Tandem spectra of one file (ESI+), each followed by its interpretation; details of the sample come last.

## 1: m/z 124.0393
124.0389	74	C6H6NO2+ precursor
96.0440	73	C5H6NO+
80.0491	100	C5H6N+
53.0384	11	C4H5+
Result: nicotinic acid, C6H5NO2, [M+H]+, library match (level 2). SMILES O=C(O)c1cccnc1 Could also be Isonicotinic acid (O=C(O)c1ccncc1). (Organoheterocyclic compounds > Pyridines and derivatives). Retention time: 0.9 min.

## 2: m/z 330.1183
168.0653	100	C8H10NO3+
150.0547	47	C8H8NO2+
140.0704	9	C7H10NO2+
138.0547	16	C7H8NO2+
127.0387	5	C6H7O3+
122.0597	24	C7H8NO+
97.0281	11	C5H5O2+
85.0281	31	C4H5O2+
69.0332	10	C4H5O+
61.0281	4	C2H5O2+
Result: The ion is C14H20NO8+. Retention time: 0.9 min.

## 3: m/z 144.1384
85.0650	59	C5H9O+
84.9599	23
84.0810	96	C5H10N+
67.0544	100	C5H7+
60.0809	73	C3H10N+
58.0653	20	C3H8N+
57.0700	59	C4H9+
57.0336	7	C3H5O+
56.9649	7
55.0544	7	C4H7+
Result: The ion is C8H18NO+. Retention time: 0.9 min.

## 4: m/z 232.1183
172.0969	20	C8H14NO3+
142.0861	16	C7H12NO2+
102.0546	5	C4H8NO2+
84.0804	100	C5H10N+
84.0440	9	C4H6NO+
79.0539	8	C6H7+
Result: C10H18NO5+; most likely C10H17NO5 as [M+H]+. No structure assigned. Retention time: 0.9 min.

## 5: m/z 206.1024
142.1224	62
124.0754	17	C7H10NO+
96.0804	47	C6H10N+
85.0644	100	C5H9O+
84.0440	34	C4H6NO+
72.0804	15	C4H10N+
67.0539	52	C5H7+
58.0649	92	C3H8N+
57.0696	25	C4H9+
56.0493	11	C3H6N+
Result: C8H16NO5+; most likely C8H15NO5 as [M+H]+. No structure assigned. Class: Carboxylic acids and derivatives. Retention time: 0.9 min.

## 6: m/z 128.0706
86.0597	20	C4H8NO+
82.0648	28	C5H8N+
82.0284	5	C4H4NO+
69.0332	4	C4H5O+
56.9646	28
56.0493	7	C3H6N+
55.0540	100	C4H7+
Result: The ion is C6H10NO2+. Retention time: 0.9 min.

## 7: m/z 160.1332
114.0910	18	C6H12NO+
96.0804	43	C6H10N+
90.9473	8
72.9368	14
69.0695	76	C5H9+
60.0805	10	C3H10N+
56.9645	17
56.0492	19	C3H6N+
55.9341	12
55.0540	100	C4H7+
Result: The ion is C8H18NO2+. Retention time: 0.9 min.

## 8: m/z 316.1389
154.0494	21	C7H8NO3+
137.0593	100	C8H9O2+
119.0487	6	C8H7O+
101.0593	13	C5H9O2+
91.0538	7	C7H7+
85.0280	9	C4H5O2+
83.0487	5	C5H7O+
Result: The ion is C14H22NO7+. Class: Organooxygen compounds. Retention time: 0.9 min.

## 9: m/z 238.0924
160.0601	100	C6H10NO4+
116.9656	18
112.0388	20	C5H6NO2+
96.0439	27	C5H6NO+
90.0545	47	C3H8NO2+
87.0437	22	C4H7O2+
85.0280	30	C4H5O2+
73.0280	59	C3H5O2+
72.0440	25	C3H6NO+
55.0176	40	C3H3O+
Result: C8H16NO7+; most likely C8H15NO7 as [M+H]+. No structure assigned. Retention time: 0.9 min.

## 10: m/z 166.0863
149.0594	19	C9H9O2+
137.0594	72	C8H9O2+
131.0488	14	C9H7O+
123.0437	18	C7H7O2+
121.0644	100	C8H9O+
120.0804	21	C8H10N+
103.0539	25	C8H7+
95.0488	14	C6H7O+
93.0695	11	C7H9+
91.0539	30	C7H7+
Result: The ion is C9H12NO2+. Class: Tetrahydroisoquinolines. Retention time: 0.9 min.

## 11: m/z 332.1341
152.0705	76	C8H10NO2+
136.0756	14	C8H10NO+
134.0600	6	C8H8NO+
124.0755	7	C7H10NO+
108.0805	100	C7H10N+
85.0281	6	C4H5O2+
Result: The ion is C14H22NO8+. Class: Pyridines and derivatives. Retention time: 0.9 min.

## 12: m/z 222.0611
169.0132	14	C7H5O5+
141.0181	43	C6H5O4+
125.0231	13	C6H5O3+
123.0074	71
113.0230	41	C5H5O3+
97.0281	100	C5H5O2+
95.0124	61	C5H3O2+
85.0281	25	C4H5O2+
69.0332	31	C4H5O+
57.0333	7	C3H5O+
Result: C7H12NO7+; most likely C7H8O7 as [M+NH4]+. No structure assigned. Retention time: 1.0 min.

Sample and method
Species: Piper nigrum
Study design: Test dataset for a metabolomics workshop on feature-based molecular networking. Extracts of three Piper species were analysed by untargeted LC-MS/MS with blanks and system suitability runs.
This injection: method: Orbitrap ID-X, LC-MS/MS
Data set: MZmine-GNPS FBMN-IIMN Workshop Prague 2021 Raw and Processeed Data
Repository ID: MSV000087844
